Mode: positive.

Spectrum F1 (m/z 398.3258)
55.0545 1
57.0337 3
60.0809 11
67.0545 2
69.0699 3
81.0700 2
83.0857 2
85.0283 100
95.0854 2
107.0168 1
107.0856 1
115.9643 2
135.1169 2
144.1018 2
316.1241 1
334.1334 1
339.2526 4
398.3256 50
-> Level 3: CAR 16:1 | C23H43NO4 | [M+H]+. Elutes at 411 s.
Assigned peaks: 398.3256 = C23H44NO4+ (precursor); 85.0283 = C4H5O2+; 60.0809 = C3H10N+

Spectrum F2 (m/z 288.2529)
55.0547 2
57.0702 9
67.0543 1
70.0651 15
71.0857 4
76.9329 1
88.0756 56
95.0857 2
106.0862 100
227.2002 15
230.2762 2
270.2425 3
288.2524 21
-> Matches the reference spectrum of Lauryl diethanolamide. Formula C16H33NO3, ion [M+H]+, structure CCCCCCCCCCCC(=O)N(CCO)CCO. Chain isomers are possible. Belongs to Lipids and lipid-like molecules > Fatty Acyls. Elutes at 411 s.
Assigned peaks: 288.2524 = C16H34NO3+ (precursor); 270.2425 = C16H32NO2+; 227.2002 = C14H27O2+; 106.0862 = C4H12NO2+; 95.0857 = C7H11+; 88.0756 = C4H10NO+; 71.0857 = C5H11+; 70.0651 = C4H8N+; 67.0543 = C5H7+; 57.0702 = C4H9+

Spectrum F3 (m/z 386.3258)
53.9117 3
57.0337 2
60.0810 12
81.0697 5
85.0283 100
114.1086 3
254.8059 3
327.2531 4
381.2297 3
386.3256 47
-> Lipid: CAR 15:0 (C22H43NO4, [M+H]+). Elutes at 413 s.
Assigned peaks: 386.3256 = C22H44NO4+ (precursor); 85.0283 = C4H5O2+; 81.0697 = C6H9+; 60.0810 = C3H10N+

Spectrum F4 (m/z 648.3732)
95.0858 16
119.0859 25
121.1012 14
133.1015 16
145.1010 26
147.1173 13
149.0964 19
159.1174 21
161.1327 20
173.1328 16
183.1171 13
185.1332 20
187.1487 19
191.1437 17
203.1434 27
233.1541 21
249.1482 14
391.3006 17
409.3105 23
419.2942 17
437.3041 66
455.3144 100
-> C35H54NO10+; most likely C35H50O10 as [M+NH4]+. No structure assigned. (p = 0.92). Elutes at 413 s.
Assigned peaks: 455.3144 = C29H43O4+; 437.3041 = C29H41O3+; 419.2942 = C29H39O2+; 409.3105 = C28H41O2+; 391.3006 = C28H39O+; 249.1482 = C15H21O3+; 233.1541 = C15H21O2+; 203.1434 = C14H19O+; 191.1437 = C13H19O+; 187.1487 = C14H19+; 185.1332 = C14H17+; 183.1171 = C14H15+; 173.1328 = C13H17+; 161.1327 = C12H17+; 159.1174 = C12H15+; 149.0964 = C10H13O+; 147.1173 = C11H15+; 145.1010 = C11H13+; 133.1015 = C10H13+; 121.1012 = C9H13+; 119.0859 = C9H11+; 95.0858 = C7H11+

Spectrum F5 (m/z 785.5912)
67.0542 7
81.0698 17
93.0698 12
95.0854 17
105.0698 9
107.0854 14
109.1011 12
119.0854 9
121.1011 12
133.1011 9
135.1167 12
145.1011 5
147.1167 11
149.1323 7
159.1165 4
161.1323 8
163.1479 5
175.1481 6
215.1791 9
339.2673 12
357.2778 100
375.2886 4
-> Composition C48H81O8+; not identified further. Likely class: Steroids and steroid derivatives. (p = 1.00). Elutes at 414 s.
Assigned peaks: 375.2886 = C24H39O3+; 357.2778 = C24H37O2+; 339.2673 = C24H35O+; 215.1791 = C16H23+; 175.1481 = C13H19+; 163.1479 = C12H19+; 161.1323 = C12H17+; 159.1165 = C12H15+; 149.1323 = C11H17+; 147.1167 = C11H15+; 145.1011 = C11H13+; 135.1167 = C10H15+; 133.1011 = C10H13+; 121.1011 = C9H13+; 119.0854 = C9H11+; 109.1011 = C8H13+; 107.0854 = C8H11+; 105.0698 = C8H9+; 95.0854 = C7H11+; 93.0698 = C7H9+; 81.0698 = C6H9+; 67.0542 = C5H7+
Chance of each structure for C24H40O4 [2M+H]+: Deoxycholic acid, CC(CCC(=O)O)C1CCC2C3CCC4CC(O)CCC4(C)C3CC(O)C12C (30%); ChenoDeoxyCholic acid, CC(CCC(=O)O)C1CCC2C3C(O)CC4CC(O)CCC4(C)C3CCC12C (4%); not listed (66%)

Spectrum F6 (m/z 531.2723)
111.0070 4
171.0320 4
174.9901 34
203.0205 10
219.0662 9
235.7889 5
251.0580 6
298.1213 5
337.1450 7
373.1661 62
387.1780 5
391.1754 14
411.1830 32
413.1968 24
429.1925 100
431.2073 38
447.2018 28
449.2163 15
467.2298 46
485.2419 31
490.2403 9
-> No confident match or formula. Elutes at 414 s.

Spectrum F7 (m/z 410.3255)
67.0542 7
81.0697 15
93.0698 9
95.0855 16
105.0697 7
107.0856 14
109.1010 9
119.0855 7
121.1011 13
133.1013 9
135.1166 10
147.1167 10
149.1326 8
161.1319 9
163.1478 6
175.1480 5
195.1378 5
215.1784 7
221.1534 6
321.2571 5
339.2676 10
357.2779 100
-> C24H40O4, [M+NH4]+: ChenoDeoxyCholic acid or an isomer (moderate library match). C1CC(C(C)CCC(=O)O)C2(C)CCC3C(C(O)CC4CC(O)CCC43C)C12 The isomer Deoxycholic acid (CC(CCC(=O)O)C1CCC2C3CCC4CC(O)CCC4(C)C3CC(O)C12C) fits about as well. Compound class: Steroids and steroid derivatives. Elutes at 415 s.
Assigned peaks: 357.2779 = C24H37O2+; 339.2676 = C24H35O+; 321.2571 = C24H33+; 221.1534 = C14H21O2+; 215.1784 = C16H23+; 195.1378 = C12H19O2+; 175.1480 = C13H19+; 163.1478 = C12H19+; 161.1319 = C12H17+; 149.1326 = C11H17+; 147.1167 = C11H15+; 135.1166 = C10H15+; 133.1013 = C10H13+; 121.1011 = C9H13+; 119.0855 = C9H11+; 109.1010 = C8H13+; 107.0856 = C8H11+; 105.0697 = C8H9+; 95.0855 = C7H11+; 93.0698 = C7H9+; 81.0697 = C6H9+; 67.0542 = C5H7+

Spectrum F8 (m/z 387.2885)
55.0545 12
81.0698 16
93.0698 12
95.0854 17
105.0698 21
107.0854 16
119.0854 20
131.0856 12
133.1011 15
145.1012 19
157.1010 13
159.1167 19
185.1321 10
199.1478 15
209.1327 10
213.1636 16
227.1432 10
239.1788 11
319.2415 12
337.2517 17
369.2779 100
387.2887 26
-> Composition C25H39O3+; not identified further. Likely class: Steroids and steroid derivatives. (p = 1.00). Elutes at 415 s.
Assigned peaks: 387.2887 = C25H39O3+ (precursor); 369.2779 = C25H37O2+; 337.2517 = C24H33O+; 319.2415 = C24H31+; 239.1788 = C18H23+; 227.1432 = C16H19O+; 213.1636 = C16H21+; 209.1327 = C16H17+; 199.1478 = C15H19+; 185.1321 = C14H17+; 159.1167 = C12H15+; 157.1010 = C12H13+; 145.1012 = C11H13+; 133.1011 = C10H13+; 131.0856 = C10H11+; 119.0854 = C9H11+; 107.0854 = C8H11+; 105.0698 = C8H9+; 95.0854 = C7H11+; 93.0698 = C7H9+; 81.0698 = C6H9+; 55.0545 = C4H7+

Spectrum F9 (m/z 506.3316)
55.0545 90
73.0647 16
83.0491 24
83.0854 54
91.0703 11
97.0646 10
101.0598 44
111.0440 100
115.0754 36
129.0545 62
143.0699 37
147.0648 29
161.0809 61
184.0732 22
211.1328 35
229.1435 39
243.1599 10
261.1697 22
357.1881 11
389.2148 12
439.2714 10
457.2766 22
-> C25H48NO9+; most likely C25H44O9 as [M+NH4]+. No structure assigned. (p = 0.98). Elutes at 415 s.
Assigned peaks: 261.1697 = C13H25O5+; 229.1435 = C12H21O4+; 211.1328 = C12H19O3+; 184.0732 = C9H12O4+•; 161.0809 = C7H13O4+; 147.0648 = C6H11O4+; 143.0699 = C7H11O3+; 129.0545 = C6H9O3+; 115.0754 = C6H11O2+; 111.0440 = C6H7O2+; 101.0598 = C5H9O2+; 97.0646 = C6H9O+; 83.0854 = C6H11+; 83.0491 = C5H7O+; 73.0647 = C4H9O+; 55.0545 = C4H7+
Chance of each structure for C25H44O9 [M+NH4]+: COC(=O)CCCCC(=O)OCCCCCCOC(=O)CCCCC(=O)OCCCCCCO (in silico) (15%); not listed (85%)

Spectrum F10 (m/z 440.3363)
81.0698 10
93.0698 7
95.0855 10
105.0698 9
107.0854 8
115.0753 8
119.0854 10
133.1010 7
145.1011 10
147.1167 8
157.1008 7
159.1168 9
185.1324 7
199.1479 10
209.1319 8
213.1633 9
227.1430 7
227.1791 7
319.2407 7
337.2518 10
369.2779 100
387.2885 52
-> Composition C25H46NO5+; not identified further. Likely class: Steroids and steroid derivatives. (p = 1.00). Elutes at 416 s.
Assigned peaks: 387.2885 = C25H39O3+; 369.2779 = C25H37O2+; 337.2518 = C24H33O+; 227.1791 = C17H23+; 227.1430 = C16H19O+; 213.1633 = C16H21+; 209.1319 = C16H17+; 199.1479 = C15H19+; 185.1324 = C14H17+; 159.1168 = C12H15+; 157.1008 = C12H13+; 147.1167 = C11H15+; 145.1011 = C11H13+; 133.1010 = C10H13+; 119.0854 = C9H11+; 115.0753 = C6H11O2+; 107.0854 = C8H11+; 105.0698 = C8H9+; 95.0855 = C7H11+; 93.0698 = C7H9+; 81.0698 = C6H9+

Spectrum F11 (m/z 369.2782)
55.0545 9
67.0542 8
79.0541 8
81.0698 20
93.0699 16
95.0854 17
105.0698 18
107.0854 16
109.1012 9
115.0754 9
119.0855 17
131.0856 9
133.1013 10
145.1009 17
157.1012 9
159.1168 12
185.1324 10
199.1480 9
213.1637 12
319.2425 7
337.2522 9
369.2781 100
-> Composition C25H37O2+; not identified further. Likely class: Steroids and steroid derivatives. (p = 0.99). Elutes at 416 s.
Assigned peaks: 369.2781 = C25H37O2+ (precursor); 337.2522 = C24H33O+; 319.2425 = C24H31+; 213.1637 = C16H21+; 199.1480 = C15H19+; 185.1324 = C14H17+; 159.1168 = C12H15+; 157.1012 = C12H13+; 145.1009 = C11H13+; 133.1013 = C10H13+; 131.0856 = C10H11+; 119.0855 = C9H11+; 115.0754 = C6H11O2+; 109.1012 = C8H13+; 107.0854 = C8H11+; 105.0698 = C8H9+; 95.0854 = C7H11+; 93.0699 = C7H9+; 81.0698 = C6H9+; 79.0541 = C6H7+; 67.0542 = C5H7+; 55.0545 = C4H7+

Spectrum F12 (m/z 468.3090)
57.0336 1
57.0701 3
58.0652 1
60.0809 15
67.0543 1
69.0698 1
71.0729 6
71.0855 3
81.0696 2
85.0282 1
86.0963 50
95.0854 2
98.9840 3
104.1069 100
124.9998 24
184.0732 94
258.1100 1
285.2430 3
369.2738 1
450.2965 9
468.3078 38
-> Fragments are those of a lysophosphatidylcholine. Mass fits LPC 14:0, C22H46NO7P, as [M+H]+. The spectrum gives chain length, not branching or attachment site. Elutes at 416 s.
Assigned peaks: 468.3078 = C22H47NO7P+ (precursor); 450.2965 = C22H45NO6P+; 184.0732 = C5H15NO4P+; 124.9998 = C2H6O4P+; 104.1069 = C5H14NO+; 86.0963 = C5H12N+; 60.0809 = C3H10N+

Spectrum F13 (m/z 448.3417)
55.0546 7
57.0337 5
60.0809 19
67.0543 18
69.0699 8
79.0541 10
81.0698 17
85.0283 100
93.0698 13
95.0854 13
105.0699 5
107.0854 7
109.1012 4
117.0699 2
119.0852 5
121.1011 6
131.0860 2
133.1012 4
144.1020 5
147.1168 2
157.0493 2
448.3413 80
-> [M+H]+ of CAR 20:4, C27H45NO4; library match, given at the level the spectrum supports. Double-bond position and branching are not determined. Class: acylcarnitine. Elutes at 417 s.
Assigned peaks: 448.3413 = C27H46NO4+ (precursor); 157.0493 = C7H9O4+; 147.1168 = C11H15+; 144.1020 = C7H14NO2+; 133.1012 = C10H13+; 131.0860 = C10H11+; 121.1011 = C9H13+; 119.0852 = C9H11+; 117.0699 = C9H9+; 109.1012 = C8H13+; 107.0854 = C8H11+; 105.0699 = C8H9+; 95.0854 = C7H11+; 93.0698 = C7H9+; 85.0283 = C4H5O2+; 81.0698 = C6H9+; 79.0541 = C6H7+; 69.0699 = C5H9+; 67.0543 = C5H7+; 60.0809 = C3H10N+; 57.0337 = C3H5O+; 55.0546 = C4H7+

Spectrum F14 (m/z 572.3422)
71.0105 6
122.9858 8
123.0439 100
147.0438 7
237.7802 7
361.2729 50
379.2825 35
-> C29H50NO10+; most likely C29H46O10 as [M+NH4]+. No structure assigned. (p = 0.97). Elutes at 418 s.
Assigned peaks: 379.2825 = C23H39O4+; 361.2729 = C23H37O3+; 147.0438 = C9H7O2+; 123.0439 = C7H7O2+

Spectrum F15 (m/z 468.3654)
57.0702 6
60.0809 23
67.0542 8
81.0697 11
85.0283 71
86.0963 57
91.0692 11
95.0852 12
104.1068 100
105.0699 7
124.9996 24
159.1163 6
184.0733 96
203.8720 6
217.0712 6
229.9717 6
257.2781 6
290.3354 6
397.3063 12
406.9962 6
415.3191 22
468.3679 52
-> [M+H]+ of CAR 20:2;O, C27H49NO5 (rule-based lipid annotation). Elutes at 419 s.
Assigned peaks: 468.3679 = C27H50NO5+ (precursor); 415.3191 = C27H43O3+; 184.0733 = C9H12O4+•; 159.1163 = C12H15+; 105.0699 = C8H9+; 104.1068 = C5H14NO+; 95.0852 = C7H11+; 86.0963 = C5H12N+; 85.0283 = C4H5O2+; 81.0697 = C6H9+; 67.0542 = C5H7+; 60.0809 = C3H10N+; 57.0702 = C4H9+

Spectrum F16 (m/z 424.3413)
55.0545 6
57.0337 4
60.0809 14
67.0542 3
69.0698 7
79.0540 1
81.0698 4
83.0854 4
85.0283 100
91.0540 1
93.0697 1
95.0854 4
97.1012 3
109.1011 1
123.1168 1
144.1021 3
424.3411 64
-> Composition C25H46NO4+; not identified further. Likely class: Fatty Acyls. (p = 1.00). Elutes at 419 s.
Assigned peaks: 424.3411 = C25H46NO4+ (precursor); 85.0283 = C4H5O2+; 81.0698 = C6H9+; 69.0698 = C5H9+; 60.0809 = C3H10N+; 55.0545 = C4H7+

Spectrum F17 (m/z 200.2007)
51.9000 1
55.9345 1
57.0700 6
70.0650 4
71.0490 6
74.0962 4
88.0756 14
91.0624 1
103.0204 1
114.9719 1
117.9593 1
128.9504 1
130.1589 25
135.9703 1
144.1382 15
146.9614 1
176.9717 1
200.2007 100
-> C12H26NO+; most likely C12H25NO as [M+H]+. No structure assigned. (p = 0.99). Elutes at 420 s.
Assigned peaks: 200.2007 = C12H26NO+ (precursor); 144.1382 = C8H18NO+; 130.1589 = C8H20N+; 88.0756 = C4H10NO+; 74.0962 = C4H12N+; 71.0490 = C4H7O+; 70.0650 = C4H8N+; 57.0700 = C4H9+
Chance of each structure for C12H25NO [M+H]+: N,N-dibutylbutanamide, CCCCN(CCCC)C(=O)CCC (47%); not listed (53%)

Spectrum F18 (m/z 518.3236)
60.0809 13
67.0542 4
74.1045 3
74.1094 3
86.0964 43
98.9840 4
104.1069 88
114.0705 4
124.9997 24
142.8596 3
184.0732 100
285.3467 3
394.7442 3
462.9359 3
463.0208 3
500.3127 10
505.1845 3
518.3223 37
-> lysophosphatidylcholine; LPC 18:3; C26H48NO7P; [M+H]+. Elutes at 421 s.
Assigned peaks: 518.3223 = C26H49NO7P+ (precursor); 500.3127 = C26H47NO6P+; 184.0732 = C5H15NO4P+; 124.9997 = C2H6O4P+; 104.1069 = C5H14NO+; 86.0964 = C5H12N+; 60.0809 = C3H10N+

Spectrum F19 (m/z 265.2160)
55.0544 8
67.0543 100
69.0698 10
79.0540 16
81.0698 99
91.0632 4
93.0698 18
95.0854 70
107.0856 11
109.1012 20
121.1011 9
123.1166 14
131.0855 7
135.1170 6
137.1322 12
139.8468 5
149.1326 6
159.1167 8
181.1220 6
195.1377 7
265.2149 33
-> Composition C17H29O2+; not identified further. Likely class: Fatty Acyls. (p = 1.00). Elutes at 424 s.
Assigned peaks: 265.2149 = C17H29O2+ (precursor); 195.1377 = C12H19O2+; 181.1220 = C11H17O2+; 149.1326 = C11H17+; 137.1322 = C10H17+; 135.1170 = C10H15+; 131.0855 = C10H11+; 123.1166 = C9H15+; 121.1011 = C9H13+; 109.1012 = C8H13+; 107.0856 = C8H11+; 95.0854 = C7H11+; 93.0698 = C7H9+; 81.0698 = C6H9+; 79.0540 = C6H7+; 69.0698 = C5H9+; 67.0543 = C5H7+; 55.0544 = C4H7+

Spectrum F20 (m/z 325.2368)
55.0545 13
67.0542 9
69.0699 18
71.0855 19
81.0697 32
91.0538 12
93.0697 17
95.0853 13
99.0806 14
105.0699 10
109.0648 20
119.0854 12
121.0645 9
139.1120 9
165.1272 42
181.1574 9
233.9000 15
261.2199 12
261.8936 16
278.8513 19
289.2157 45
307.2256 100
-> C19H33O4+; most likely C19H32O4 as [M+H]+. No structure assigned. (p = 0.75). Elutes at 427 s.
Assigned peaks: 307.2256 = C19H31O3+; 289.2157 = C19H29O2+; 165.1272 = C11H17O+; 139.1120 = C9H15O+; 121.0645 = C8H9O+; 119.0854 = C9H11+; 109.0648 = C7H9O+; 105.0699 = C8H9+; 99.0806 = C6H11O+; 95.0853 = C7H11+; 93.0697 = C7H9+; 91.0538 = C7H7+; 81.0697 = C6H9+; 71.0855 = C5H11+; 69.0699 = C5H9+; 67.0542 = C5H7+; 55.0545 = C4H7+

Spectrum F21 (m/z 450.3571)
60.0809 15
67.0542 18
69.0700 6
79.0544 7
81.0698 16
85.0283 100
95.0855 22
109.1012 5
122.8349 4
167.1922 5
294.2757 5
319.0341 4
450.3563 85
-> Composition C27H48NO4+; not identified further. Likely class: Fatty Acyls. (p = 1.00). Elutes at 427 s.
Assigned peaks: 450.3563 = C27H48NO4+ (precursor); 109.1012 = C8H13+; 95.0855 = C7H11+; 85.0283 = C4H5O2+; 81.0698 = C6H9+; 79.0544 = C6H7+; 69.0700 = C5H9+; 67.0542 = C5H7+; 60.0809 = C3H10N+

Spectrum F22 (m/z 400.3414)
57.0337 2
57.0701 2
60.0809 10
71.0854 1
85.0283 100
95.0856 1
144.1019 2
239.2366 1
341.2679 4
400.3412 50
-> Composition C23H46NO4+; not identified further. Likely class: Fatty Acyls. (p = 1.00). Elutes at 428 s.
Assigned peaks: 400.3412 = C23H46NO4+ (precursor); 341.2679 = C20H37O4+; 85.0283 = C4H5O2+; 60.0809 = C3H10N+

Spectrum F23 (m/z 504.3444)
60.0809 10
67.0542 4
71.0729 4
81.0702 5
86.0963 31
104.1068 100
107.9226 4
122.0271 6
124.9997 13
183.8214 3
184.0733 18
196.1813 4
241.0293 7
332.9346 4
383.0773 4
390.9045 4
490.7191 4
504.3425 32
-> C26H51NO6P+; most likely C26H50NO6P as [M+H]+. No structure assigned. Likely class: Glycerophospholipids. (p = 0.90). Elutes at 429 s.
Assigned peaks: 504.3425 = C26H51NO6P+ (precursor); 184.0733 = C5H15NO4P+; 124.9997 = C2H6O4P+; 104.1068 = C5H14NO+; 86.0963 = C5H12N+; 81.0702 = C6H9+; 60.0809 = C3H10N+

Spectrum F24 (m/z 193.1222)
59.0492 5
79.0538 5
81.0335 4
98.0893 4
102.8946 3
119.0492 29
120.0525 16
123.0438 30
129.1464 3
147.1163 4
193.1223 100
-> C12H17O2+; most likely C12H16O2 as [M+H]+. No structure assigned. (p = 0.95). Elutes at 430 s.
Assigned peaks: 193.1223 = C12H17O2+ (precursor); 147.1163 = C11H15+; 123.0438 = C7H7O2+; 119.0492 = C8H7O+; 81.0335 = C5H5O+; 79.0538 = C6H7+; 59.0492 = C3H7O+
Chance of each structure for C12H16O2 [M+H]+: Isoamyl benzoate, CC(C)CCOC(=O)c1ccccc1 (34%); Pentyl benzoate, CCCCCOC(=O)c1ccccc1 (4%); 4-hex-1-enylbenzene-1,2-diol, CCCCC=Cc1ccc(O)c(O)c1 (3%); not listed (59%)

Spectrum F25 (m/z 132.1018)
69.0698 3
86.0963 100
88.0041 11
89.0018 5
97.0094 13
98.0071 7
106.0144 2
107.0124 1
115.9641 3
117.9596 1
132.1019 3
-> C6H14NO2+; most likely C6H13NO2 as [M+H]+. No structure assigned. Likely class: Carboxylic acids and derivatives. (p = 1.00). Elutes at 431 s.
Assigned peaks: 132.1019 = C6H14NO2+ (precursor); 86.0963 = C5H12N+
Chance of each structure for C6H13NO2 [M+H]+: Leucine, CC(C)CC(N)C(=O)O (13%); Isoleucine, CCC(C)C(N)C(=O)O (6%); Norleucine, CCCCC(N)C(=O)O (4%); not listed (77%)

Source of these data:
Organism or sample type: Mus musculus
Acquired on: Q Exactive
Sample metadata: extract: 70% methanol; material: ileum
Data set: BAAT knockout mouse metabolome
Tags: Mouse, bile acid, BAAT
Repository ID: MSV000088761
